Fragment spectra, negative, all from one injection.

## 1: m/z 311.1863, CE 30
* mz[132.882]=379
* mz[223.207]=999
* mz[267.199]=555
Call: The ion is C17H27O5-. Eluted at 21.1 min.
Assigned peaks: m/z 223.207 C15H27O- (loss of C2O4)

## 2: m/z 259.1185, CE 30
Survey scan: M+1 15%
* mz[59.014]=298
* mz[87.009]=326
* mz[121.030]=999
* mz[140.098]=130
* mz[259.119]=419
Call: The ion is C12H19O6-. Eluted at 21.2 min.
Assigned peaks: m/z 259.119 precursor | m/z 121.030 C7H5O2- (loss of C5H14O4) | m/z 87.009 C3H3O3- (loss of C9H16O3) | m/z 59.014 C2H3O2-

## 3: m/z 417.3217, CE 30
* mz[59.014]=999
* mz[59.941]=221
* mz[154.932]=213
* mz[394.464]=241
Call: The ion is C23H45O6-. Eluted at 21.2 min.
Assigned peaks: m/z 59.014 C2H3O2-

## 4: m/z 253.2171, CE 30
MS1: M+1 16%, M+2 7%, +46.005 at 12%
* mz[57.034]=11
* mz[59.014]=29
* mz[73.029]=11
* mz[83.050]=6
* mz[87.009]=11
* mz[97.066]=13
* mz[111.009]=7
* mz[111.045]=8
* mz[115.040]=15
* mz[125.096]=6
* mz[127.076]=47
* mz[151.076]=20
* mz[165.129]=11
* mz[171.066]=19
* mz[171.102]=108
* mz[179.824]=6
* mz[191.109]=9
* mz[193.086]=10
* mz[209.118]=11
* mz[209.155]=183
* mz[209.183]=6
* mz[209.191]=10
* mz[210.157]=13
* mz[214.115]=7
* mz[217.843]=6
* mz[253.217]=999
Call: Likely formula C16H30O2 ([M-H]-, ion C16H29O2-). Class: Fatty Acyls. Eluted at 21.2 min.
Assigned peaks: m/z 253.217 precursor | m/z 209.191 C14H25O- (loss of C2H4O) | m/z 209.155 C13H21O2- (loss of C3H8) | m/z 165.129 C11H17O- (loss of C5H12O) | m/z 127.076 C7H11O2- (loss of C9H18) | m/z 111.045 C6H7O2- (loss of C10H22) | m/z 97.066 C6H9O- (loss of C10H20O) | m/z 73.029 C3H5O2- (loss of C13H24) | m/z 59.014 C2H3O2- (loss of C14H26) | m/z 57.034 C3H5O- (loss of C13H24O)

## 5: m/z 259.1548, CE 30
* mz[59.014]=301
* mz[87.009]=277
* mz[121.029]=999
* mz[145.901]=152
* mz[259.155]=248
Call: The ion is C13H23O5-. Eluted at 21.2 min.
Assigned peaks: m/z 259.155 precursor | m/z 121.029 C7H5O2- (loss of C6H18O3) | m/z 87.009 C3H3O3- (loss of C10H20O2) | m/z 59.014 C2H3O2-

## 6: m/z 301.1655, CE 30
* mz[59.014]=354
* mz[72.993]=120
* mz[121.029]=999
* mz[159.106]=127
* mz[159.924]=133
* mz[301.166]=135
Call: The ion is C15H25O6-. Eluted at 21.2 min.
Assigned peaks: m/z 301.166 precursor | m/z 121.029 C7H5O2- (loss of C8H20O4) | m/z 72.993 C2HO3- | m/z 59.014 C2H3O2-

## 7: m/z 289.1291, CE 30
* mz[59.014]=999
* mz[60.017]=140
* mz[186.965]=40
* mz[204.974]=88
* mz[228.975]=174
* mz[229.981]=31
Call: The ion is C13H21O7-. Another ion of the same compound would help confirm this. Eluted at 21.3 min.
Assigned peaks: m/z 59.014 C2H3O2-

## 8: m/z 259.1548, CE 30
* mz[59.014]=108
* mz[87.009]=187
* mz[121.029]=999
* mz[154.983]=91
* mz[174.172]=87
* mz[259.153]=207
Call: The ion is C13H23O5-. Eluted at 21.3 min.
Assigned peaks: m/z 259.153 precursor | m/z 121.029 C7H5O2- (loss of C6H18O3) | m/z 87.009 C3H3O3- (loss of C10H20O2) | m/z 59.014 C2H3O2-

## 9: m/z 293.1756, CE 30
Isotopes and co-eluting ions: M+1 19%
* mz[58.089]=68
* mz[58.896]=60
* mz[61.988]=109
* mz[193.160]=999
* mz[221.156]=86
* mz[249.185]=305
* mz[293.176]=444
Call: The ion is C17H25O4-. Eluted at 21.3 min.
Assigned peaks: m/z 293.176 precursor | m/z 249.185 C16H25O2- (loss of CO2) | m/z 193.160 C13H21O- (loss of C4H4O3)

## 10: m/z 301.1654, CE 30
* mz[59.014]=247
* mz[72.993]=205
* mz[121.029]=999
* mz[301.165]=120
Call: The ion is C15H25O6-. Eluted at 21.3 min.
Assigned peaks: m/z 301.165 precursor | m/z 121.029 C7H5O2- (loss of C8H20O4) | m/z 72.993 C2HO3- | m/z 59.014 C2H3O2-

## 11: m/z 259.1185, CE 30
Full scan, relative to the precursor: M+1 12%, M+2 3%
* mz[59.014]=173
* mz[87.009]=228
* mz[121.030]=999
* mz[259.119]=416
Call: The ion is C12H19O6-. Eluted at 21.3 min.
Assigned peaks: m/z 259.119 precursor | m/z 121.030 C7H5O2- (loss of C5H14O4) | m/z 87.009 C3H3O3- (loss of C9H16O3) | m/z 59.014 C2H3O2-

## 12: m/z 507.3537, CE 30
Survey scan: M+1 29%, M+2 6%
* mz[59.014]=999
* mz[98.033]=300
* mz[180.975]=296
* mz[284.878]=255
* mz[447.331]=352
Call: Not annotated. Eluted at 21.3 min.

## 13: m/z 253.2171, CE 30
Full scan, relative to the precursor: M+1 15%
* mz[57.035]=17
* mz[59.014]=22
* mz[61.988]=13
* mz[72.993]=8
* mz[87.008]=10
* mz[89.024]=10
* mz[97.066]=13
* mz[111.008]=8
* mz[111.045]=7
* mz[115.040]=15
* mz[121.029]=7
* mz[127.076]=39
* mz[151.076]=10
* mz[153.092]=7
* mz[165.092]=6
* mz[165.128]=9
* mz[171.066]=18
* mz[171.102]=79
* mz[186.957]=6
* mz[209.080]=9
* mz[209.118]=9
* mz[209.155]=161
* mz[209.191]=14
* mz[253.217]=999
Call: Likely formula C16H30O2 ([M-H]-, ion C16H29O2-). Class: Fatty Acyls. Eluted at 21.4 min.
Assigned peaks: m/z 253.217 precursor | m/z 209.191 C14H25O- (loss of C2H4O) | m/z 209.155 C13H21O2- (loss of C3H8) | m/z 165.128 C11H17O- (loss of C5H12O) | m/z 153.092 C9H13O2- (loss of C7H16) | m/z 127.076 C7H11O2- (loss of C9H18) | m/z 111.045 C6H7O2- (loss of C10H22) | m/z 97.066 C6H9O- (loss of C10H20O) | m/z 59.014 C2H3O2- (loss of C14H26) | m/z 57.035 C3H5O- (loss of C13H24O)

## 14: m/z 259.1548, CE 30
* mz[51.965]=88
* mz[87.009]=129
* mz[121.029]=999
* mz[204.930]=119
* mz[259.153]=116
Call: The ion is C13H23O5-. Eluted at 21.4 min.
Assigned peaks: m/z 259.153 precursor | m/z 121.029 C7H5O2- (loss of C6H18O3) | m/z 87.009 C3H3O3- (loss of C10H20O2)

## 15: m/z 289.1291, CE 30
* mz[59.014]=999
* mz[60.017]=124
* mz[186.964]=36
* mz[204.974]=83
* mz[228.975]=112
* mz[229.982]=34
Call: The ion is C13H21O7-. Another ion of the same compound would help confirm this. Eluted at 21.4 min.
Assigned peaks: m/z 59.014 C2H3O2-

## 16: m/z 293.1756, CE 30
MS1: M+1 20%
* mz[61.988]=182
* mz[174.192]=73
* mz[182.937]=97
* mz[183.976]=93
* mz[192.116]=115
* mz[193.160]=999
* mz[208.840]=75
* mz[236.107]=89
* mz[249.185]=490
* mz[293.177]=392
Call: The ion is C17H25O4-. Eluted at 21.4 min.
Assigned peaks: m/z 293.177 precursor | m/z 193.160 C13H21O- (loss of C4H4O3) | m/z 192.116 C12H16O2-•

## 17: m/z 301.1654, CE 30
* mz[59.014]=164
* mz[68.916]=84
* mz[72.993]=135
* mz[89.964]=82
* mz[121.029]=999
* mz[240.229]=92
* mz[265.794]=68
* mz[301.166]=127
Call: The ion is C15H25O6-. Eluted at 21.4 min.
Assigned peaks: m/z 301.166 precursor | m/z 121.029 C7H5O2- (loss of C8H20O4) | m/z 72.993 C2HO3- | m/z 59.014 C2H3O2-

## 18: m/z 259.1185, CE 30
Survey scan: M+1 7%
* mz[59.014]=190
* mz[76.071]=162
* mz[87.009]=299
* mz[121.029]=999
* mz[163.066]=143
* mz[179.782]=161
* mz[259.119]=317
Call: The ion is C12H19O6-. Eluted at 21.4 min.
Assigned peaks: m/z 259.119 precursor | m/z 121.029 C7H5O2- (loss of C5H14O4) | m/z 87.009 C3H3O3- (loss of C9H16O3) | m/z 59.014 C2H3O2-

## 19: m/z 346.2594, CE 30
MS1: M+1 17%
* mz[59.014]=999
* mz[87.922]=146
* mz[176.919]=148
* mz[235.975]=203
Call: The ion is C18H36NO5-. Eluted at 21.4 min.
Possible structures for C16H33NO3 [M+CH3COO]- (probability): Lauryl diethanolamide, CCCCCCCCCCCC(=O)N(CCO)CCO, p=0.20 | other, p=0.80
Assigned peaks: m/z 59.014 C2H3O2-

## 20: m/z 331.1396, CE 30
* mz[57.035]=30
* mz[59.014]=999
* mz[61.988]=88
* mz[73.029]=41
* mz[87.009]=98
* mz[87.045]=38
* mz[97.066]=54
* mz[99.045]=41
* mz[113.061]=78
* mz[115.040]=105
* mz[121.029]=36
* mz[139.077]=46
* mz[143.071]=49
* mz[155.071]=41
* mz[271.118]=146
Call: The ion is C15H23O8-. Eluted at 21.5 min.
Assigned peaks: m/z 271.118 C13H19O6- (loss of C2H4O2) | m/z 155.071 C8H11O3- (loss of C7H12O5) | m/z 143.071 C7H11O3- (loss of C8H12O5) | m/z 139.077 C8H11O2- (loss of C7H12O6) | m/z 115.040 C5H7O3- | m/z 113.061 C6H9O2- | m/z 99.045 C5H7O2- | m/z 97.066 C6H9O- | m/z 87.009 C3H3O3- | m/z 73.029 C3H5O2- | m/z 59.014 C2H3O2-

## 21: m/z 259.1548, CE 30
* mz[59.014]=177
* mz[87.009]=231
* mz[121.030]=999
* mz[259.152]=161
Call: The ion is C13H23O5-. Eluted at 21.5 min.
Assigned peaks: m/z 259.152 precursor | m/z 121.030 C7H5O2- (loss of C6H18O3) | m/z 87.009 C3H3O3- (loss of C10H20O2) | m/z 59.014 C2H3O2-

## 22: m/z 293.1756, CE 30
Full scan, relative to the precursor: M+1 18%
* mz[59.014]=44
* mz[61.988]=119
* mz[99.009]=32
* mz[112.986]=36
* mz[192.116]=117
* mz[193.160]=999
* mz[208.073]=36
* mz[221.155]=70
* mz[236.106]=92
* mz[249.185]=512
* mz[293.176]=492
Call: The ion is C17H25O4-. Eluted at 21.5 min.
Assigned peaks: m/z 293.176 precursor | m/z 249.185 C16H25O2- (loss of CO2) | m/z 221.155 C14H21O2- (loss of C3H4O2) | m/z 193.160 C13H21O- (loss of C4H4O3) | m/z 192.116 C12H16O2-• | m/z 59.014 C2H3O2-

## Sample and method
Source: Caenorhabditis elegans
Mass spectrometer: Thermo Orbitrap ID-X Tribrid
Preparation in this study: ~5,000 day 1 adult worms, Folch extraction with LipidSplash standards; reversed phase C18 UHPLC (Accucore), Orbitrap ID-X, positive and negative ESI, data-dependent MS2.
Material: whole worms (day 1 adults)
Medium: NGM plates with OP50, 51 mM NaCl
Time: day 1 adult
Genotype: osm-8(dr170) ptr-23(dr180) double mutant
Method: negative mode lipidomics, C18
Title: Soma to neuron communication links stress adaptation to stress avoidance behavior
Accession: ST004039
